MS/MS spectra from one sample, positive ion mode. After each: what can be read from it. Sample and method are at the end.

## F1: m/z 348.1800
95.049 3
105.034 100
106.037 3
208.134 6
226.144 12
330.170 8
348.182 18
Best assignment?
Composition C19H26NO5+; not identified further. Class: Benzene and substituted derivatives. Estimated probability 1.00. Retention time: 289 s.
Assigned peaks: m/z 348.182 C19H26NO5+ precursor; m/z 330.170 C19H24NO4+ (loss of H2O); m/z 226.144 C12H20NO3+ (loss of C7H6O2); m/z 208.134 C12H18NO2+ (loss of C7H8O3); m/z 105.034 C7H5O+

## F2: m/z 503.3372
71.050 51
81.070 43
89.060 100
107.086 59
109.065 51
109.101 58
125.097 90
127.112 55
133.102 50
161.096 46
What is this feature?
Tentative composition C30H47O6+. Estimated probability 0.81. Retention time: 290 s.
Assigned peaks: m/z 161.096 C11H13O+; m/z 133.102 C10H13+; m/z 127.112 C8H15O+; m/z 125.097 C8H13O+; m/z 109.101 C8H13+; m/z 109.065 C7H9O+; m/z 107.086 C8H11+; m/z 81.070 C6H9+; m/z 71.050 C4H7O+

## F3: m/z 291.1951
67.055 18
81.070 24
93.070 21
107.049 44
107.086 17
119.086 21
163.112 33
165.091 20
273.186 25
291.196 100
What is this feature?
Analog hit: FA 18:4;O | [M+H-H2O]+ | delta +15.9949 | +O. That gives C18H27O3+. The scaffold is a hypothesis. Retention time: 291 s.
Assigned peaks: m/z 291.196 C18H27O3+ precursor; m/z 273.186 C18H25O2+ (loss of H2O); m/z 165.091 C10H13O2+ (loss of C8H14O); m/z 163.112 C11H15O+ (loss of C7H12O2); m/z 119.086 C9H11+ (loss of C9H16O3); m/z 107.086 C8H11+ (loss of C10H16O3); m/z 107.049 C7H7O+ (loss of C11H20O2); m/z 93.070 C7H9+ (loss of C11H18O3); m/z 81.070 C6H9+; m/z 67.055 C5H7+

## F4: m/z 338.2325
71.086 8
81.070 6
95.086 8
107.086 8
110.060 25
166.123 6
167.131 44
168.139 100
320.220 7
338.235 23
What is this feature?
Composition C19H32NO4+; not identified further. Estimated probability 0.98. Retention time: 298 s.
Assigned peaks: m/z 338.235 C19H32NO4+ precursor; m/z 168.139 C10H18NO+ (loss of C9H14O3); m/z 166.123 C10H16NO+ (loss of C9H16O3); m/z 110.060 C6H8NO+; m/z 107.086 C8H11+; m/z 95.086 C7H11+; m/z 81.070 C6H9+; m/z 71.086 C5H11+

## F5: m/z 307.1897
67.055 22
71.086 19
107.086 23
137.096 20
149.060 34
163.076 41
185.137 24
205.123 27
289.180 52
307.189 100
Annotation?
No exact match. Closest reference: FA 18:2;O3 ([M+H-2H2O]+ 293.2111), shifted by +13.9793 (+O -H2). That gives C18H27O4+. Treat the relationship as a lead only. Retention time: 302 s.
Assigned peaks: m/z 307.189 C18H27O4+ precursor; m/z 289.180 C18H25O3+ (loss of H2O); m/z 163.076 C10H11O2+ (loss of C8H16O2); m/z 149.060 C9H9O2+ (loss of C9H18O2); m/z 137.096 C9H13O+ (loss of C9H14O3); m/z 107.086 C8H11+; m/z 67.055 C5H7+

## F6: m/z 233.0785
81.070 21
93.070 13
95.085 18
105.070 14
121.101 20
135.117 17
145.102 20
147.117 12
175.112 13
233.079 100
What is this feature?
Ion C11H14NaO4+, likely [M+Na]+ of C11H14O4; structure open. Estimated probability 0.90. Retention time: 308 s.
Assigned peaks: m/z 233.079 C11H14NaO4+ precursor; m/z 121.101 C9H13+ (loss of C2HNaO4); m/z 105.070 C8H9+ (loss of C3H5NaO4); m/z 95.085 C7H11+ (loss of C4H3NaO4); m/z 93.070 C7H9+ (loss of C4H5NaO4); m/z 81.070 C6H9+ (loss of C5H5NaO4)

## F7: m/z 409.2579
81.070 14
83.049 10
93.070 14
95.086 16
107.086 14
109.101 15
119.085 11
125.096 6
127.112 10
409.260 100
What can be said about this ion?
C23H37O6+ fits the precursor and fragments; [M+H]+ of C23H36O6. Structure not assigned. Retention time: 310 s.
Assigned peaks: m/z 409.260 C23H37O6+ precursor; m/z 127.112 C8H15O+; m/z 125.096 C8H13O+; m/z 119.085 C9H11+; m/z 109.101 C8H13+; m/z 107.086 C8H11+; m/z 95.086 C7H11+; m/z 93.070 C7H9+; m/z 83.049 C5H7O+; m/z 81.070 C6H9+

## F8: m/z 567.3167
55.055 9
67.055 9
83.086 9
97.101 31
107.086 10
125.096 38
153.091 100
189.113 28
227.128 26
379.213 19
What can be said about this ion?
Tentative composition C30H47O10+. This ion alone may not settle the call. Estimated probability 0.86. Retention time: 334 s.
Assigned peaks: m/z 379.213 C21H31O6+ (loss of C9H16O4); m/z 227.128 C12H19O4+; m/z 189.113 C9H17O4+; m/z 153.091 C9H13O2+; m/z 125.096 C8H13O+; m/z 107.086 C8H11+; m/z 97.101 C7H13+; m/z 83.086 C6H11+; m/z 67.055 C5H7+; m/z 55.055 C4H7+

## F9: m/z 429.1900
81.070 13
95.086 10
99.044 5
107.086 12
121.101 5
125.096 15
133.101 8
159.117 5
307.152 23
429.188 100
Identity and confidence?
Ion C22H30NaO7+, likely [M+Na]+ of C22H30O7; structure open. Estimated probability 0.91. Retention time: 337 s.
Assigned peaks: m/z 429.188 C22H30NaO7+ precursor; m/z 307.152 C15H24NaO5+ (loss of C7H6O2); m/z 159.117 C12H15+; m/z 133.101 C10H13+; m/z 125.096 C8H13O+; m/z 121.101 C9H13+; m/z 107.086 C8H11+; m/z 99.044 C5H7O2+; m/z 95.086 C7H11+; m/z 81.070 C6H9+

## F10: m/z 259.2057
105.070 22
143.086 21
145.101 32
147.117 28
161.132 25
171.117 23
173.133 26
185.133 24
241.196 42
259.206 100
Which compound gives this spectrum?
Composition C18H27O+; not identified further. Estimated probability 1.00. Retention time: 342 s.
Assigned peaks: m/z 259.206 C18H27O+ precursor; m/z 241.196 C18H25+ (loss of H2O); m/z 185.133 C14H17+ (loss of C4H10O); m/z 173.133 C13H17+ (loss of C5H10O); m/z 171.117 C13H15+ (loss of C5H12O); m/z 161.132 C12H17+ (loss of C6H10O); m/z 147.117 C11H15+ (loss of C7H12O); m/z 145.101 C11H13+ (loss of C7H14O); m/z 143.086 C11H11+ (loss of C7H16O); m/z 105.070 C8H9+ (loss of C10H18O)

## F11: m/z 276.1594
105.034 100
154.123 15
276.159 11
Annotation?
Ion C16H22NO3+, likely [M+H]+ of C16H21NO3; structure open. Estimated probability 0.78. Retention time: 343 s.
Assigned peaks: m/z 276.159 C16H22NO3+ precursor; m/z 154.123 C9H16NO+ (loss of C7H6O2); m/z 105.034 C7H5O+ (loss of C9H17NO2)

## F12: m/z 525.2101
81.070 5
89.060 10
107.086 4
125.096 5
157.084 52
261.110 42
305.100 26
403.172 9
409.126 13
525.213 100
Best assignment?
Ion C27H34NaO9+, likely [M+Na]+ of C27H34O9; structure open. Class: Benzene and substituted derivatives. Estimated probability 0.96. Retention time: 362 s.
Assigned peaks: m/z 525.213 C27H34NaO9+ precursor; m/z 409.126 C21H22NaO7+ (loss of C6H12O2); m/z 403.172 C20H28NaO7+ (loss of C7H6O2); m/z 305.100 C14H18NaO6+; m/z 261.110 C13H18NaO4+; m/z 157.084 C6H14NaO3+; m/z 125.096 C8H13O+; m/z 107.086 C8H11+; m/z 89.060 C4H9O2+; m/z 81.070 C6H9+

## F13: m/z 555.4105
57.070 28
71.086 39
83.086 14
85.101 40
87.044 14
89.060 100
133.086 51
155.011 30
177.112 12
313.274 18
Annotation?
Ion C28H59O10+, likely [M+H]+ of C28H58O10; structure open. Class: Organooxygen compounds. Estimated probability 0.95. Retention time: 365 s.
Structure candidates for C28H58O10 [M+H]+, most likely first: CCCCCCCCCCOCCOCCOCCOCCOCCOCCOCCOCCOCCO, p=0.52; CC(C)CCCCCCCOCCOCCOCCOCCOCCOCCOCCOCCOCCO, p=0.06; something else, p=0.42
Assigned peaks: m/z 177.112 C8H17O4+; m/z 133.086 C6H13O3+; m/z 89.060 C4H9O2+; m/z 87.044 C4H7O2+; m/z 85.101 C6H13+; m/z 83.086 C6H11+; m/z 71.086 C5H11+; m/z 57.070 C4H9+

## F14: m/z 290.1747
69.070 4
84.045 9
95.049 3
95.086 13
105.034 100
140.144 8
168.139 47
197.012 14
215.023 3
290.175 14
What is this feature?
Composition C17H24NO3+; not identified further. Class: Benzene and substituted derivatives. Estimated probability 0.99. Retention time: 369 s.
Assigned peaks: m/z 290.175 C17H24NO3+ precursor; m/z 168.139 C10H18NO+ (loss of C7H6O2); m/z 140.144 C9H18N+ (loss of C8H6O3); m/z 105.034 C7H5O+ (loss of C10H19NO2); m/z 95.086 C7H11+ (loss of C10H13NO3); m/z 84.045 C4H6NO+

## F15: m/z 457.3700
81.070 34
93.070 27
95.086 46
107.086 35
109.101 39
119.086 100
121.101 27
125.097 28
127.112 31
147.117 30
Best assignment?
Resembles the [M+H-H2O]+ spectrum of Protopanaxadiol (CC(C)=CCCC(C)(O)C1CCC2(C)C1C(O)CC1C3(C)CCC(O)C(C)(C)C3CCC12C, m/z 443.3884); the precursor differs by +O -H2. That gives C30H49O3+. The formula is firmer than the structure. Retention time: 370 s.
Assigned peaks: m/z 147.117 C11H15+; m/z 125.097 C8H13O+; m/z 121.101 C9H13+; m/z 119.086 C9H11+; m/z 109.101 C8H13+; m/z 107.086 C8H11+; m/z 95.086 C7H11+; m/z 93.070 C7H9+; m/z 81.070 C6H9+

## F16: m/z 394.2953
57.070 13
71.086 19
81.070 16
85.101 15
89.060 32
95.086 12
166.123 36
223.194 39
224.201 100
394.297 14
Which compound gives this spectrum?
Tentative composition C23H40NO4+. Estimated probability 0.88. Retention time: 378 s.
Assigned peaks: m/z 394.297 C23H40NO4+ precursor; m/z 224.201 C14H26NO+ (loss of C9H14O3); m/z 166.123 C10H16NO+; m/z 95.086 C7H11+; m/z 85.101 C6H13+; m/z 81.070 C6H9+; m/z 71.086 C5H11+; m/z 57.070 C4H9+

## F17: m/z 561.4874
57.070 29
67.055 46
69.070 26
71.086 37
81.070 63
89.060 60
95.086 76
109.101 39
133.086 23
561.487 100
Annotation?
Tentative composition C36H65O4+. Estimated probability 0.56. Retention time: 400 s.
Assigned peaks: m/z 561.487 C36H65O4+ precursor; m/z 109.101 C8H13+; m/z 95.086 C7H11+; m/z 81.070 C6H9+; m/z 71.086 C5H11+; m/z 69.070 C5H9+; m/z 67.055 C5H7+; m/z 57.070 C4H9+

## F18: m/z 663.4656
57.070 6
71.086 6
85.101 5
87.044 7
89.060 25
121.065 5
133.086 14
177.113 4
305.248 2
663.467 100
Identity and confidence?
Ion C33H68NaO11+, likely [M+Na]+ of C33H68O11; structure open. This ion alone may not settle the call. Estimated probability 0.92. Retention time: 414 s.
Assigned peaks: m/z 663.467 C33H68NaO11+ precursor; m/z 305.248 C20H33O2+; m/z 177.113 C8H17O4+; m/z 133.086 C6H13O3+; m/z 121.065 C8H9O+; m/z 89.060 C4H9O2+; m/z 87.044 C4H7O2+; m/z 85.101 C6H13+; m/z 71.086 C5H11+; m/z 57.070 C4H9+

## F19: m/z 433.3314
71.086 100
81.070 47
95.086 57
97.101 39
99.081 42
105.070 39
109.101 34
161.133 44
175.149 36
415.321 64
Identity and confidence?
Composition C27H45O4+; not identified further. Estimated probability 0.95. Retention time: 450 s.
Assigned peaks: m/z 415.321 C27H43O3+ (loss of H2O); m/z 175.149 C13H19+; m/z 161.133 C12H17+; m/z 109.101 C8H13+; m/z 105.070 C8H9+; m/z 99.081 C6H11O+; m/z 97.101 C7H13+; m/z 95.086 C7H11+; m/z 81.070 C6H9+; m/z 71.086 C5H11+

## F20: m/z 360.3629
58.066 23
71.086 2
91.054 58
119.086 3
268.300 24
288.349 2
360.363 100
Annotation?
Composition C25H46N+; not identified further. Class: Benzene and substituted derivatives. Estimated probability 1.00. Retention time: 465 s.
Assigned peaks: m/z 360.363 C25H46N+ precursor; m/z 268.300 C18H38N+ (loss of C7H8); m/z 119.086 C9H11+; m/z 91.054 C7H7+; m/z 58.066 C3H8N+

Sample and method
Species: Homo sapiens
Mass spectrometer: Q Exactive
This injection: material: feces; extract: 50% ethanol; swab type: S2; method: C18 RP-UHPLC Q Exactive positive
Study: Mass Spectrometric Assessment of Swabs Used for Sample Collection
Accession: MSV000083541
